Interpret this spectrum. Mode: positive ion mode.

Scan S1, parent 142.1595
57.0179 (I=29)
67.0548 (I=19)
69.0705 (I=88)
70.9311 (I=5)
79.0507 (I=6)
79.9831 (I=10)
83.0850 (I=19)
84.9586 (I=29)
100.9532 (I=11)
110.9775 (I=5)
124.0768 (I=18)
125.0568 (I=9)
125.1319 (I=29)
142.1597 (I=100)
Ion formula C9H20N+; adduct and structure open. Class: Organonitrogen compounds. RT = 299 s.
Peak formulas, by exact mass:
  67.0548 = C5H7+
  69.0705 = C5H9+
  83.0850 = C6H11+
  125.1319 = C9H17+
  142.1597 = precursor

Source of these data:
Mass spectrometer: 6545 Q-TOF LC/MS
Run type: blank
Data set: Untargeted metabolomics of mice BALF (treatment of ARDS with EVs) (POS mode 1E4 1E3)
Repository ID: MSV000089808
